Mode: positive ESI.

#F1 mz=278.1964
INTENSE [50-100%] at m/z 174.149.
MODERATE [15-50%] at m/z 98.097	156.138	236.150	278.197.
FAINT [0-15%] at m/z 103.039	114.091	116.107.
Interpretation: Ion formula C13H28NO5+; adduct and structure open. Likely class: Carboxylic acids and derivatives. Retention time: 170 s.
Peaks:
98.097 = C6H12N+
103.039 = C4H7O3+
114.091 = C6H12NO+
116.107 = C6H14NO+
156.138 = C9H18NO+
174.149 = C9H20NO2+
236.150 = C10H22NO5+ loss of C3H6
278.197 = precursor

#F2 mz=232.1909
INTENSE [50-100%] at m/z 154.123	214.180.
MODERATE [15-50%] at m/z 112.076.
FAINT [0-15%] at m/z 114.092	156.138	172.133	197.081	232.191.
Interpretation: Ion C12H26NO3+, likely [M+H]+ of C12H25NO3; structure open. Retention time: 168 s.
Peaks:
112.076 = C6H10NO+
114.092 = C6H12NO+
154.123 = C9H16NO+ loss of C3H10O2
156.138 = C9H18NO+ loss of C3H8O2
172.133 = C9H18NO2+ loss of C3H8O
214.180 = C12H24NO2+ loss of H2O
232.191 = precursor

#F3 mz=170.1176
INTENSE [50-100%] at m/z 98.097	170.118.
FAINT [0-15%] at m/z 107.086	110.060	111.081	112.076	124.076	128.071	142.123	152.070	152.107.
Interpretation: Ion formula C9H16NO2+; adduct and structure open. Retention time: 178 s.
Peaks:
98.097 = C6H12N+ loss of C3H4O2
107.086 = C8H11+ loss of CH5NO2
110.060 = C6H8NO+ loss of C3H8O
111.081 = C7H11O+ loss of C2H5NO
112.076 = C6H10NO+ loss of C3H6O
124.076 = C7H10NO+ loss of C2H6O
128.071 = C6H10NO2+ loss of C3H6
142.123 = C8H16NO+ loss of CO
152.107 = C9H14NO+ loss of H2O
170.118 = precursor

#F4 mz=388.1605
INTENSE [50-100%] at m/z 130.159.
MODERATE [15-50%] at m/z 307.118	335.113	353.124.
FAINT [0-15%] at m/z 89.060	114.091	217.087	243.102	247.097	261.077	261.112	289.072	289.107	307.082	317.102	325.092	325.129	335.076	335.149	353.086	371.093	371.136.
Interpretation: Ion formula C17H26NO9+; adduct and structure open. Retention time: 174 s.
Peaks:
89.060 = C4H9O2+
243.102 = C15H15O3+
247.097 = C14H15O4+
261.112 = C15H17O4+
289.072 = C15H13O6+ loss of C2H13NO3
289.107 = C16H17O5+ loss of CH9NO4
307.082 = C15H15O7+ loss of C2H11NO2
307.118 = C16H19O6+ loss of CH7NO3
317.102 = C17H17O6+ loss of H9NO3
325.092 = C15H17O8+ loss of C2H9NO
325.129 = C16H21O7+ loss of CH5NO2
335.113 = C17H19O7+ loss of 2 H2O + NH3
353.124 = C17H21O8+ loss of H2O + NH3

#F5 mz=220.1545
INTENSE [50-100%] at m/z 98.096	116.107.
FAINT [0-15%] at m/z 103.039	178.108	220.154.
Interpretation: Ion formula C10H22NO4+; adduct and structure open. Retention time: 154 s.
Peaks:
98.096 = C6H12N+
103.039 = C4H7O3+
116.107 = C6H14NO+
178.108 = C7H16NO4+ loss of C3H6
220.154 = precursor

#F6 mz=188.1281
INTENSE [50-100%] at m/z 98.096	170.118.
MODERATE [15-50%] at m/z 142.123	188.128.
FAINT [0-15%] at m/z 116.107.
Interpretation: Ion formula C9H18NO3+; adduct and structure open. Retention time: 184 s.
Peaks:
98.096 = C6H12N+ loss of C3H6O3
116.107 = C6H14NO+ loss of C3H4O2
142.123 = C8H16NO+ loss of CH2O2
170.118 = C9H16NO2+ loss of H2O
188.128 = precursor

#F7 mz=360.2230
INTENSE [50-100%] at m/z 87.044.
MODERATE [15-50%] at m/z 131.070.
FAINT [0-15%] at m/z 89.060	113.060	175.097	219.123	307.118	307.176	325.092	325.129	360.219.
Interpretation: Ion formula C14H34NO9+; adduct and structure open. This ion alone may not settle the call. Retention time: 180 s.
Peaks:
87.044 = C4H7O2+
89.060 = C4H9O2+
113.060 = C6H9O2+
131.070 = C6H11O3+
175.097 = C8H15O4+
307.176 = C14H27O7+ loss of 2 H2O + NH3
360.219 = precursor

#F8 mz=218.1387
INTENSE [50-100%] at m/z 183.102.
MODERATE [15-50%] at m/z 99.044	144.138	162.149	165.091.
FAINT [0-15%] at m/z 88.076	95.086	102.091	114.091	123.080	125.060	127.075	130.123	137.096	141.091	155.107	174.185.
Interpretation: Ion formula C10H20NO4+; adduct and structure open. Retention time: 177 s.
Peaks:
95.086 = C7H11+
99.044 = C5H7O2+
123.080 = C8H11O+ loss of C2H9NO3
125.060 = C7H9O2+ loss of C3H11NO2
127.075 = C7H11O2+ loss of C3H9NO2
137.096 = C9H13O+ loss of CH7NO3
141.091 = C8H13O2+ loss of C2H7NO2
155.107 = C9H15O2+ loss of CH5NO2
162.149 = C8H20NO2+ loss of C2O2
165.091 = C10H13O2+ loss of 2 H2O + NH3
183.102 = C10H15O3+ loss of H2O + NH3

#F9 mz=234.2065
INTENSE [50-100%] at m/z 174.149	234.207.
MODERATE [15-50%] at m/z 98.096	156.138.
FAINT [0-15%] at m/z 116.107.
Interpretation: Ion formula C12H28NO3+; adduct and structure open. Likely class: Organooxygen compounds. Retention time: 179 s.
Peaks:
98.096 = C6H12N+
116.107 = C6H14NO+
156.138 = C9H18NO+ loss of C3H10O2
174.149 = C9H20NO2+ loss of C3H8O
234.207 = precursor

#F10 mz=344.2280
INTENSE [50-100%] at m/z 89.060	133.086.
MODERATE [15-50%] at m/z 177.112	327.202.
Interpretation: [M+NH4]+ of C14H30O8: heptaethylene glycol, OCCOCCOCCOCCOCCOCCOCCO. Likely class: Organooxygen compounds. Retention time: 178 s.
Ranked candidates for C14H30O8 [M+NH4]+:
heptaethylene glycol, OCCOCCOCCOCCOCCOCCOCCO, p=0.96
not listed, p=0.04
Peaks:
89.060 = C4H9O2+ (piece *CCOCCO)
133.086 = C6H13O3+ (piece *CCOCCOCCO)
177.112 = C8H17O4+ (piece *CCOCCOCCOCCO)
327.202 = C14H31O8+ loss of NH3

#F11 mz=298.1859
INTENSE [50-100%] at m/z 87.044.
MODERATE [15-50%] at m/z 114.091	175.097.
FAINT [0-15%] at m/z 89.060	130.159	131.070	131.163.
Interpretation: Ion formula C12H28NO7+; adduct and structure open. Retention time: 156 s.
Peaks:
87.044 = C4H7O2+
89.060 = C4H9O2+
131.070 = C6H11O3+

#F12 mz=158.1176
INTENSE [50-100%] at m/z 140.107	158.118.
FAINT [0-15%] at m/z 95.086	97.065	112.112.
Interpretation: Ion C8H16NO2+, likely [M+H]+ of C8H15NO2; structure open. Retention time: 170 s.
Peaks:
95.086 = C7H11+ loss of CH5NO2
97.065 = C6H9O+ loss of C2H7NO
112.112 = C7H14N+ loss of CH2O2
140.107 = C8H14NO+ loss of H2O
158.118 = precursor

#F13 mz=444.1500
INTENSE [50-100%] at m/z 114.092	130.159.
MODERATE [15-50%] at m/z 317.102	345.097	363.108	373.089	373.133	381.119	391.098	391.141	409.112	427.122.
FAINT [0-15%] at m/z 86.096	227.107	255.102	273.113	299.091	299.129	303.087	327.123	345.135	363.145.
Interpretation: Ion formula C19H26NO11+; adduct and structure open. Retention time: 166 s.
Peaks:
227.107 = C15H15O2+
255.102 = C16H15O3+
273.113 = C16H17O4+
299.091 = C17H15O5+
299.129 = C18H19O4+
303.087 = C16H15O6+
317.102 = C17H17O6+
345.097 = C18H17O7+ loss of CH9NO4
363.108 = C18H19O8+ loss of CH7NO3

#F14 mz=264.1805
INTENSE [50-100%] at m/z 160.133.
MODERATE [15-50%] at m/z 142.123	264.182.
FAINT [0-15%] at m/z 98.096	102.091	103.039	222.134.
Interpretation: Ion formula C12H26NO5+; adduct and structure open. Retention time: 189 s.
Peaks:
98.096 = C6H12N+
102.091 = C5H12NO+
103.039 = C4H7O3+
142.123 = C8H16NO+
160.133 = C8H18NO2+
222.134 = C9H20NO5+ loss of C3H6
264.182 = precursor

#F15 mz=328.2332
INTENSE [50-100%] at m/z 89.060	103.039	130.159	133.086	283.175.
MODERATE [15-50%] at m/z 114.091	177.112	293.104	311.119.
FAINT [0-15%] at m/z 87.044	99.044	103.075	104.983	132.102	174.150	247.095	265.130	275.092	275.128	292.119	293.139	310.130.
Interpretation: Ion formula C14H34NO7+; adduct and structure open. Likely class: Organooxygen compounds. Retention time: 171 s.
Peaks:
87.044 = C4H7O2+
89.060 = C4H9O2+
99.044 = C5H7O2+
103.039 = C4H7O3+
103.075 = C5H11O2+
104.983 = C2HO5+
133.086 = C6H13O3+
174.150 = C9H20NO2+
177.112 = C8H17O4+
283.175 = C12H27O7+ loss of C2H7N

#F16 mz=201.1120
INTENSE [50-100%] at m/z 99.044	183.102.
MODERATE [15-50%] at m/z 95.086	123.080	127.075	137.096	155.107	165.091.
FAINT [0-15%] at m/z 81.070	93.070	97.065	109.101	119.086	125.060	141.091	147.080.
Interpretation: Ion formula C10H17O4+; adduct and structure open. Retention time: 190 s.
Peaks:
81.070 = C6H9+
93.070 = C7H9+
95.086 = C7H11+
97.065 = C6H9O+
99.044 = C5H7O2+
109.101 = C8H13+ loss of C2H4O4
119.086 = C9H11+ loss of CH6O4
123.080 = C8H11O+ loss of C2H6O3
125.060 = C7H9O2+ loss of C3H8O2
127.075 = C7H11O2+ loss of C3H6O2
137.096 = C9H13O+ loss of CH2O2 + H2O
141.091 = C8H13O2+ loss of C2H4O2
147.080 = C10H11O+ loss of 3 H2O
155.107 = C9H15O2+ loss of CH2O2
165.091 = C10H13O2+ loss of 2 H2O
183.102 = C10H15O3+ loss of H2O

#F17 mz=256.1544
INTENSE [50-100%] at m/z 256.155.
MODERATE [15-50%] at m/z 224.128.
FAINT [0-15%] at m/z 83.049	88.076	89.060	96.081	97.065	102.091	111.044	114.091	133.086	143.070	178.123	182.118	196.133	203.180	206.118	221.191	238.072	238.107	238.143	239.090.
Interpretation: Ion formula C13H22NO4+; adduct and structure open. Retention time: 183 s.
Peaks:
83.049 = C5H7O+
88.076 = C4H10NO+
89.060 = C4H9O2+
96.081 = C6H10N+
97.065 = C6H9O+
102.091 = C5H12NO+
111.044 = C6H7O2+
114.091 = C6H12NO+
133.086 = C6H13O3+
143.070 = C7H11O3+
178.123 = C11H16NO+ loss of C2H6O3
182.118 = C10H16NO2+ loss of C3H6O2
196.133 = C11H18NO2+ loss of C2H4O2
206.118 = C12H16NO2+ loss of CH6O2
224.128 = C12H18NO3+ loss of CH4O
238.143 = C13H20NO3+ loss of H2O
256.155 = precursor

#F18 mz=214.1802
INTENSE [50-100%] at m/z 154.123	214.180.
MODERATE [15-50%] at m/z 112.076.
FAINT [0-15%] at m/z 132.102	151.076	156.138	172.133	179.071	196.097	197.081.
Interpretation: Ion formula C12H24NO2+; adduct and structure open. Retention time: 167 s.
Peaks:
112.076 = C6H10NO+
132.102 = C6H14NO2+ loss of C6H10
154.123 = C9H16NO+ loss of C3H8O
156.138 = C9H18NO+ loss of C3H6O
172.133 = C9H18NO2+ loss of C3H6
214.180 = precursor

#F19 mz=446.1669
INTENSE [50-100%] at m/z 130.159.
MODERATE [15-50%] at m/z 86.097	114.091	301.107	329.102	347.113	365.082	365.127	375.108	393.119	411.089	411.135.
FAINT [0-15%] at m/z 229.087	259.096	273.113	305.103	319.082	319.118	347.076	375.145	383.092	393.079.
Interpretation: Ion formula C19H28NO11+; adduct and structure open. Retention time: 169 s.
Peaks:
229.087 = C14H13O3+
273.113 = C16H17O4+
301.107 = C17H17O5+
319.082 = C16H15O7+
319.118 = C17H19O6+
329.102 = C18H17O6+
347.076 = C17H15O8+ loss of C2H13NO3
347.113 = C18H19O7+ loss of CH9NO4
375.108 = C19H19O8+ loss of H9NO3
393.119 = C19H21O9+ loss of 2 H2O + NH3

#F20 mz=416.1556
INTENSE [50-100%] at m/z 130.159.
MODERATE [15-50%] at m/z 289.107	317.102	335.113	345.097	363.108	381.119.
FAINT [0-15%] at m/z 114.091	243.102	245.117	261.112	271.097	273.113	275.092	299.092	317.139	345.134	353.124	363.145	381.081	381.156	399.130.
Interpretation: Ion formula C18H26NO10+; adduct and structure open. Retention time: 175 s.
Peaks:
243.102 = C15H15O3+
245.117 = C15H17O3+
261.112 = C15H17O4+
271.097 = C16H15O4+
273.113 = C16H17O4+
275.092 = C15H15O5+
289.107 = C16H17O5+
299.092 = C17H15O5+
317.102 = C17H17O6+ loss of CH9NO4
335.113 = C17H19O7+ loss of CH7NO3
345.097 = C18H17O7+ loss of H9NO3
353.124 = C17H21O8+ loss of CH5NO2
363.108 = C18H19O8+ loss of 2 H2O + NH3
381.119 = C18H21O9+ loss of H2O + NH3
399.130 = C18H23O10+ loss of NH3

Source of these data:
Source given for the study: environmental samples
Mass spectrometer: Q Exactive
Study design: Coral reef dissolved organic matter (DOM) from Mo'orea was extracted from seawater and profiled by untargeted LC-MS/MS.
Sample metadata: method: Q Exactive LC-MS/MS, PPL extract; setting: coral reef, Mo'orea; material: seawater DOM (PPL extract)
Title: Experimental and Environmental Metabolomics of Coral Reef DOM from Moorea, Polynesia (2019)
